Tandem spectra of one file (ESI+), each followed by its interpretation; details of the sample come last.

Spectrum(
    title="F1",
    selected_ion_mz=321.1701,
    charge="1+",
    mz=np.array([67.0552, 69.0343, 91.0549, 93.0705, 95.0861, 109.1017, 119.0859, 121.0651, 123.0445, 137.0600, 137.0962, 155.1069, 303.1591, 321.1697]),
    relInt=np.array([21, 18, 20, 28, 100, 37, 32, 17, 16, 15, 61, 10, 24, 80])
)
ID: Ion C18H25O5+, likely [M+H]+ of C18H24O5; structure open. Retention time: 2.8 min.
Assigned peaks: 67.0552 C5H7+ | 69.0343 C4H5O+ | 91.0549 C7H7+ | 93.0705 C7H9+ | 95.0861 C7H11+ | 109.1017 C8H13+ | 119.0859 C9H11+ | 121.0651 C8H9O+ | 123.0445 C7H7O2+ | 137.0600 C8H9O2+ | 137.0962 C9H13O+ | 155.1069 C9H15O2+ | 303.1591 C18H23O4+ (H2O lost) | 321.1697 C18H25O5+ precursor

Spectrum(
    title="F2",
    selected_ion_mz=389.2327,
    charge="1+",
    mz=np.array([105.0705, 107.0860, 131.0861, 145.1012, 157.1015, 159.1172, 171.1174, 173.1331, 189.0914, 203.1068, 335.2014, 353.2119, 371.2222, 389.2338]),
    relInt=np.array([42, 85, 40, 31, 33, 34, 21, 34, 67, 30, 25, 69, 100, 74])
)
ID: Ion C23H33O5+, likely [M+H]+ of C23H32O5; structure open. Likely class: Steroids and steroid derivatives. Retention time: 2.5 min.
Assigned peaks: 105.0705 C8H9+ | 107.0860 C8H11+ | 131.0861 C10H11+ | 157.1015 C12H13+ | 159.1172 C12H15+ | 171.1174 C13H15+ | 173.1331 C13H17+ | 189.0914 C12H13O2+ | 203.1068 C13H15O2+ | 335.2014 C23H27O2+ (3 H2O lost) | 353.2119 C23H29O3+ (2 H2O lost) | 371.2222 C23H31O4+ (H2O lost) | 389.2338 C23H33O5+ precursor

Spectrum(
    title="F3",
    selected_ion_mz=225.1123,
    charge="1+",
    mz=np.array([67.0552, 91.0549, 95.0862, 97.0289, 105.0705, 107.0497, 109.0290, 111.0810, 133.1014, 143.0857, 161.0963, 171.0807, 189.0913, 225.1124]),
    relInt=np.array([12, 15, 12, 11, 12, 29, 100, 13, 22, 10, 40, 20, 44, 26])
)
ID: Ion C12H17O4+, likely [M+H]+ of C12H16O4; structure open. Retention time: 2.6 min.
Assigned peaks: 67.0552 C5H7+ | 91.0549 C7H7+ | 95.0862 C7H11+ | 97.0289 C5H5O2+ | 105.0705 C8H9+ | 107.0497 C7H7O+ | 109.0290 C6H5O2+ | 111.0810 C7H11O+ | 143.0857 C11H11+ (CH6O4 lost) | 161.0963 C11H13O+ (CH2O2 + H2O lost) | 171.0807 C12H11O+ (3 H2O lost) | 189.0913 C12H13O2+ (2 H2O lost) | 225.1124 C12H17O4+ precursor
Possible structures for C12H16O4 [M+H]+ (probability): 7-(2,5-dioxocyclopent-3-en-1-yl)heptanoic acid, O=C(O)CCCCCCC1C(=O)C=CC1=O 20% | something else 80%

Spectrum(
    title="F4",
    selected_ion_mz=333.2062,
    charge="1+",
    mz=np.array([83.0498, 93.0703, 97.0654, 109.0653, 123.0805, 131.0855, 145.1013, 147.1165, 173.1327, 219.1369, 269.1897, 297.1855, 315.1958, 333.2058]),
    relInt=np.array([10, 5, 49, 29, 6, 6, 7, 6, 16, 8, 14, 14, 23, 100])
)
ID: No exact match. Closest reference: Algestone, CC(=O)C1(O)C(O)CC2C3CC=C4CC(=O)CCC4(C)C3CCC21C ([M+H]+ 347.2217), shifted by -14.0157 (-CH2). Formula C20H28O4, [M+H]+. Reads as one CH2 fewer (demethylated form or lower homolog). Treat the relationship as a lead only. Retention time: 2.6 min.
Assigned peaks: 83.0498 C5H7O+ | 93.0703 C7H9+ | 97.0654 C6H9O+ | 109.0653 C7H9O+ | 123.0805 C8H11O+ | 131.0855 C10H11+ | 173.1327 C13H17+ | 269.1897 C19H25O+ (CH2O2 + H2O lost) | 297.1855 C20H25O2+ (2 H2O lost) | 315.1958 C20H27O3+ (H2O lost) | 333.2058 C20H29O4+ precursor

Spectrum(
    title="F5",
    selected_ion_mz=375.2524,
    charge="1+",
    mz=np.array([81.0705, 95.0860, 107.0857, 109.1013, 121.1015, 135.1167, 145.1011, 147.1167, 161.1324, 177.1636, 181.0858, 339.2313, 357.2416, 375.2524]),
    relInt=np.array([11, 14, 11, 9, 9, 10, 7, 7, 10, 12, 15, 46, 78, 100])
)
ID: Tentative: Digitoxigenin (C23H34O4, [M+H]+), C1CC2(C)C(C3=CC(=O)OC3)CCC2(O)C2CCC3CC(O)CCC3(C)C12, or a close isomer. Compound class: Lipids and lipid-like molecules / Steroids and steroid derivatives. Retention time: 2.7 min.
Assigned peaks: 81.0705 C6H9+ | 95.0860 C7H11+ | 107.0857 C8H11+ | 109.1013 C8H13+ | 161.1324 C12H17+ | 339.2313 C23H31O2+ (2 H2O lost) | 357.2416 C23H33O3+ (H2O lost) | 375.2524 C23H35O4+ precursor

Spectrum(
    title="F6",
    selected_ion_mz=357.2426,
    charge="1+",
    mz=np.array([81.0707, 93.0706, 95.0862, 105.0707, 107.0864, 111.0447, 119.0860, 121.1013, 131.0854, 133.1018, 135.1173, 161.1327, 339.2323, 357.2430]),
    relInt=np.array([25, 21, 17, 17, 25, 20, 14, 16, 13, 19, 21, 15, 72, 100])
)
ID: Ion formula C23H33O3+; adduct and structure open. Likely class: Steroids and steroid derivatives. Retention time: 2.5 min.
Assigned peaks: 81.0707 C6H9+ | 93.0706 C7H9+ | 95.0862 C7H11+ | 105.0707 C8H9+ | 107.0864 C8H11+ | 111.0447 C6H7O2+ | 119.0860 C9H11+ | 131.0854 C10H11+ | 161.1327 C12H17+ | 339.2323 C23H31O2+ (H2O lost) | 357.2430 C23H33O3+ precursor

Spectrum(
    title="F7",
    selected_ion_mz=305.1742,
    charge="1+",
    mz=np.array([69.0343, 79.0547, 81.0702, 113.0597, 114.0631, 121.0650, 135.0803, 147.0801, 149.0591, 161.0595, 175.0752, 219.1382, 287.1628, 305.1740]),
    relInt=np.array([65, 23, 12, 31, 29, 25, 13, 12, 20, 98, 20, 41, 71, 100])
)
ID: Ion formula C18H25O4+; adduct and structure open. Retention time: 2.3 min.
Assigned peaks: 69.0343 C4H5O+ | 79.0547 C6H7+ | 81.0702 C6H9+ | 113.0597 C6H9O2+ | 121.0650 C8H9O+ | 135.0803 C9H11O+ | 147.0801 C10H11O+ | 161.0595 C10H9O2+ | 175.0752 C11H11O2+ | 219.1382 C14H19O2+ (C4H6O2 lost) | 305.1740 C18H25O4+ precursor

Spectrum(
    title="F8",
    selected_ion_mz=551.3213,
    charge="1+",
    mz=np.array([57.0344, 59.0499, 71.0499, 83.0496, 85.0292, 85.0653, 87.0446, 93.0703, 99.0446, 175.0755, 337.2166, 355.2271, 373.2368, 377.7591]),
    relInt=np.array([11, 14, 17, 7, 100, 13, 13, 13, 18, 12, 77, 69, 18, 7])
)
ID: Ion C30H47O9+, likely [M+H]+ of C30H46O9; structure open. Likely class: Steroids and steroid derivatives. Retention time: 2.3 min.
Assigned peaks: 57.0344 C3H5O+ | 59.0499 C3H7O+ | 71.0499 C4H7O+ | 83.0496 C5H7O+ | 85.0292 C4H5O2+ | 85.0653 C5H9O+ | 87.0446 C4H7O2+ | 93.0703 C7H9+ | 99.0446 C5H7O2+ | 175.0755 C11H11O2+ | 355.2271 C23H31O3+ | 373.2368 C23H33O4+

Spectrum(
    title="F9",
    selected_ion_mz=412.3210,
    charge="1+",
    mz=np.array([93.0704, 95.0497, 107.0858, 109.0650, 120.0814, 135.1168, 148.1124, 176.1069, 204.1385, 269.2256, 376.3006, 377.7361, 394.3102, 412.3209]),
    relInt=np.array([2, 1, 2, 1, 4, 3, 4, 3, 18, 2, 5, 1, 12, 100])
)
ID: Ion formula C27H42NO2+; adduct and structure open. Retention time: 2.6 min.
Assigned peaks: 93.0704 C7H9+ | 95.0497 C6H7O+ | 107.0858 C8H11+ | 109.0650 C7H9O+ | 120.0814 C8H10N+ | 148.1124 C10H14N+ | 176.1069 C11H14NO+ | 204.1385 C13H18NO+ | 269.2256 C20H29+ | 376.3006 C27H38N+ (2 H2O lost) | 394.3102 C27H40NO+ (H2O lost) | 412.3209 C27H42NO2+ precursor

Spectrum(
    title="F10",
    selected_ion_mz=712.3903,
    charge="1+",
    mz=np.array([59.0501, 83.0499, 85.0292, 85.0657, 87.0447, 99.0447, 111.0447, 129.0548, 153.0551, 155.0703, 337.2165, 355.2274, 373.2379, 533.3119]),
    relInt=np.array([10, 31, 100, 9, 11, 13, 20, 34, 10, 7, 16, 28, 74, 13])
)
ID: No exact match. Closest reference: Boivinide A, COC1C(O)C(OC2CCC3(C=O)C(CCC4C3CCC3(C)C(C5=CC(=O)OC5)CCC43O)C2)OC(C)C1OC1OC(CO)C(O)C(O)C1O ([M+NH4]+ 728.3852), shifted by -15.9949 (-O). Formula C36H54O13, [M+NH4]+. Treat the relationship as a lead only. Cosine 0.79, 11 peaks. Retention time: 2.5 min.
Assigned peaks: 83.0499 C5H7O+ | 85.0292 C4H5O2+ | 99.0447 C5H7O2+ | 111.0447 C6H7O2+ | 129.0548 C6H9O3+ | 337.2165 C23H29O2+ | 355.2274 C23H31O3+ | 373.2379 C23H33O4+

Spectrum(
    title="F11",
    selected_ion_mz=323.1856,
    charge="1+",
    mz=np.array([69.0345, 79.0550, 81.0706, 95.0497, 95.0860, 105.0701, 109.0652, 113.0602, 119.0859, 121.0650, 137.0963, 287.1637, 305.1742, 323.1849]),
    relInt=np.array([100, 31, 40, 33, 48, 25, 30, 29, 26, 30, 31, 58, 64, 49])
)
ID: Ion formula C18H27O5+; adduct and structure open. Retention time: 2.6 min.
Assigned peaks: 69.0345 C4H5O+ | 79.0550 C6H7+ | 81.0706 C6H9+ | 95.0497 C6H7O+ | 95.0860 C7H11+ | 105.0701 C8H9+ | 109.0652 C7H9O+ | 113.0602 C6H9O2+ | 119.0859 C9H11+ | 121.0650 C8H9O+ | 137.0963 C9H13O+ | 287.1637 C18H23O3+ (2 H2O lost) | 305.1742 C18H25O4+ (H2O lost) | 323.1849 C18H27O5+ precursor

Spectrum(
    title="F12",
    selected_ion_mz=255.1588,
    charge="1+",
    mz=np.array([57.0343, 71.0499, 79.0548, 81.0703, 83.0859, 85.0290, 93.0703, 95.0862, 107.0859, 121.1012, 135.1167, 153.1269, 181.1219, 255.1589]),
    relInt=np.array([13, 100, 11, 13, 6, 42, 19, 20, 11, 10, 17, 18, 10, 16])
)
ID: Ion formula C14H23O4+; adduct and structure open. Retention time: 2.2 min.
Assigned peaks: 57.0343 C3H5O+ | 71.0499 C4H7O+ | 79.0548 C6H7+ | 81.0703 C6H9+ | 83.0859 C6H11+ | 85.0290 C4H5O2+ | 93.0703 C7H9+ | 95.0862 C7H11+ | 107.0859 C8H11+ | 153.1269 C10H17O+ | 181.1219 C11H17O2+ (C3H6O2 lost) | 255.1589 C14H23O4+ precursor

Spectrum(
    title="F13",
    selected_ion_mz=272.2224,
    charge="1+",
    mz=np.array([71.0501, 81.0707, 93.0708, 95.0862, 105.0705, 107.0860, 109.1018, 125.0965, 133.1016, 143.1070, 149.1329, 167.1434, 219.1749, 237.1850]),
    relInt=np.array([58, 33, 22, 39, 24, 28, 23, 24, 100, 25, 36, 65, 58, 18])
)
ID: Ion formula C15H30NO3+; adduct and structure open. Retention time: 2.7 min.
Assigned peaks: 71.0501 C4H7O+ | 81.0707 C6H9+ | 93.0708 C7H9+ | 95.0862 C7H11+ | 105.0705 C8H9+ | 107.0860 C8H11+ | 109.1018 C8H13+ | 125.0965 C8H13O+ | 143.1070 C8H15O2+ | 149.1329 C11H17+ | 167.1434 C11H19O+ | 219.1749 C15H23O+ (2 H2O + NH3 lost) | 237.1850 C15H25O2+ (H2O + NH3 lost)

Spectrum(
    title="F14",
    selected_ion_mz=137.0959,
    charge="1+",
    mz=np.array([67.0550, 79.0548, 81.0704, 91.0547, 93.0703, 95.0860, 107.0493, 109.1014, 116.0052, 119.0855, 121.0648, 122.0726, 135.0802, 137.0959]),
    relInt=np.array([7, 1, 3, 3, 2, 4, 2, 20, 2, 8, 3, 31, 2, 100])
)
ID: Ion formula C9H13O+; adduct and structure open. Retention time: 2.3 min.
Assigned peaks: 67.0550 C5H7+ (C4H6O lost) | 81.0704 C6H9+ (C3H4O lost) | 91.0547 C7H7+ (C2H6O lost) | 93.0703 C7H9+ (C2H4O lost) | 95.0860 C7H11+ (C2H2O lost) | 107.0493 C7H7O+ (C2H6 lost) | 109.1014 C8H13+ (CO lost) | 119.0855 C9H11+ (H2O lost) | 121.0648 C8H9O+ (CH4 lost) | 122.0726 C8H10O+• | 137.0959 C9H13O+ precursor

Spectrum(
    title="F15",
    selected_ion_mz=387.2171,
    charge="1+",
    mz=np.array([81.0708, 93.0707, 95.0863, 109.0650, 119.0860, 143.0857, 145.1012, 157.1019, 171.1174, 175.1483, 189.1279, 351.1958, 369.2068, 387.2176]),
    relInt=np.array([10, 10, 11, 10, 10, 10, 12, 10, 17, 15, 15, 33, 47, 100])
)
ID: Ion C23H31O5+, likely [M+H]+ of C23H30O5; structure open. Retention time: 2.4 min.
Assigned peaks: 81.0708 C6H9+ | 93.0707 C7H9+ | 95.0863 C7H11+ | 109.0650 C7H9O+ | 119.0860 C9H11+ | 143.0857 C11H11+ | 157.1019 C12H13+ | 171.1174 C13H15+ | 175.1483 C13H19+ | 189.1279 C13H17O+ | 351.1958 C23H27O3+ (2 H2O lost) | 369.2068 C23H29O4+ (H2O lost) | 387.2176 C23H31O5+ precursor
Possible structures for C23H30O5 [M+H]+ (probability): CC12CCC3C(CCC45OC4C(=O)CCC35C)C1(O)CCC2C1=CC(=O)OC1 8% | Hyrcanogenin, CC12CCC3C(CCC4=CC(O)CCC43C=O)C1(O)CCC2C1=CC(=O)OC1 4% | CC12CCC(=O)CC1CCC1C2CCC2(C)C(C3=CC(=O)OC3)C(=O)CC12O 4% | something else 84%

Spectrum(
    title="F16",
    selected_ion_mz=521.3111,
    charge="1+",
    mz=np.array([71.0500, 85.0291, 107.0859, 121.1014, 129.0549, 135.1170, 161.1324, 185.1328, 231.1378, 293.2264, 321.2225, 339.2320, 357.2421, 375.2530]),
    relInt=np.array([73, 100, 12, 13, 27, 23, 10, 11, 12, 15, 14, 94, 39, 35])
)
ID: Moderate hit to Card-20(22)-enolide, 3-[(6-deoxy-alpha-L-mannopyranosyl)oxy]-14-hydroxy-, (3beta,9xi)-, CC1OC(OC2CCC3(C)C(CCC4C3CCC3(C)C(C5=CC(=O)OC5)CCC43O)C2)C(O)C(O)C1O; C29H44O8 as [M+H]+. The formula is firmer than the structure. Class: Lipids and lipid-like molecules > Steroids and steroid derivatives. Retention time: 2.8 min.
Assigned peaks: 85.0291 C4H5O2+ | 107.0859 C8H11+ | 129.0549 C6H9O3+ | 161.1324 C12H17+ | 185.1328 C14H17+ | 231.1378 C15H19O2+ | 293.2264 C22H29+ | 339.2320 C23H31O2+ | 357.2421 C23H33O3+ | 375.2530 C23H35O4+

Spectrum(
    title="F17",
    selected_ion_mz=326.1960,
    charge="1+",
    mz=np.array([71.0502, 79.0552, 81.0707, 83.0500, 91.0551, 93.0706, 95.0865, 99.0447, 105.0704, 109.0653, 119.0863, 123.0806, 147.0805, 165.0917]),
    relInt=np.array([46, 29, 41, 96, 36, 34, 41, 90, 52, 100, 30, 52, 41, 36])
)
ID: Ion formula C17H28NO5+; adduct and structure open. Retention time: 2.8 min.
Assigned peaks: 71.0502 C4H7O+ | 79.0552 C6H7+ | 81.0707 C6H9+ | 83.0500 C5H7O+ | 91.0551 C7H7+ | 93.0706 C7H9+ | 95.0865 C7H11+ | 99.0447 C5H7O2+ | 105.0704 C8H9+ | 109.0653 C7H9O+ | 119.0863 C9H11+ | 123.0806 C8H11O+ | 147.0805 C10H11O+ | 165.0917 C10H13O2+

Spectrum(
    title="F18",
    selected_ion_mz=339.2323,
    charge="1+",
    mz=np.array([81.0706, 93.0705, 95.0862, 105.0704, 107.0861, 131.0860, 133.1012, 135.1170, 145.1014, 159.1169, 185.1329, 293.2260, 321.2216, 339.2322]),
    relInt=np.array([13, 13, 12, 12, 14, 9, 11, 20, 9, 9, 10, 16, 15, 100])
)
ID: Ion formula C23H31O2+; adduct and structure open. Likely class: Steroids and steroid derivatives. Retention time: 2.5 min.
Assigned peaks: 81.0706 C6H9+ | 93.0705 C7H9+ | 95.0862 C7H11+ | 105.0704 C8H9+ | 107.0861 C8H11+ | 131.0860 C10H11+ | 159.1169 C12H15+ | 185.1329 C14H17+ | 293.2260 C22H29+ (CH2O2 lost) | 321.2216 C23H29O+ (H2O lost) | 339.2322 C23H31O2+ precursor

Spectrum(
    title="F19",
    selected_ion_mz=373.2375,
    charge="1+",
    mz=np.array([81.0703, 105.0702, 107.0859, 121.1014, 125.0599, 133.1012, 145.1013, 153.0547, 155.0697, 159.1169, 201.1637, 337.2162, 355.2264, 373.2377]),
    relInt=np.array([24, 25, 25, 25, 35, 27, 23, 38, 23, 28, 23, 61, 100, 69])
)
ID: Ion formula C23H33O4+; adduct and structure open. Retention time: 2.3 min.
Assigned peaks: 81.0703 C6H9+ | 105.0702 C8H9+ | 107.0859 C8H11+ | 125.0599 C7H9O2+ | 153.0547 C8H9O3+ | 155.0697 C8H11O3+ | 159.1169 C12H15+ | 201.1637 C15H21+ | 337.2162 C23H29O2+ (2 H2O lost) | 355.2264 C23H31O3+ (H2O lost) | 373.2377 C23H33O4+ precursor

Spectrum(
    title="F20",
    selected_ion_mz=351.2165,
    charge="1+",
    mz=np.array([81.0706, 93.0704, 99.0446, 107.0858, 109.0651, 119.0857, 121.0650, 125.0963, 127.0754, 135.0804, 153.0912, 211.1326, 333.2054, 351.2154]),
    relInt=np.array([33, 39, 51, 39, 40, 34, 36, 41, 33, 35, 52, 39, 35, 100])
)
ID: Ion formula C20H31O5+; adduct and structure open. Retention time: 2.5 min.
Assigned peaks: 81.0706 C6H9+ | 93.0704 C7H9+ | 99.0446 C5H7O2+ | 107.0858 C8H11+ | 109.0651 C7H9O+ | 119.0857 C9H11+ | 121.0650 C8H9O+ | 125.0963 C8H13O+ | 127.0754 C7H11O2+ | 135.0804 C9H11O+ | 153.0912 C9H13O2+ | 211.1326 C12H19O3+ | 333.2054 C20H29O4+ (H2O lost) | 351.2154 C20H31O5+ precursor

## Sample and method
Organism or sample type: Cerbera manghas
Mass spectrometer: Q Exactive
Sample: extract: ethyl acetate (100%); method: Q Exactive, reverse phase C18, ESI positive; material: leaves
Study: sdiv ecometabolomics toydataset
Accession: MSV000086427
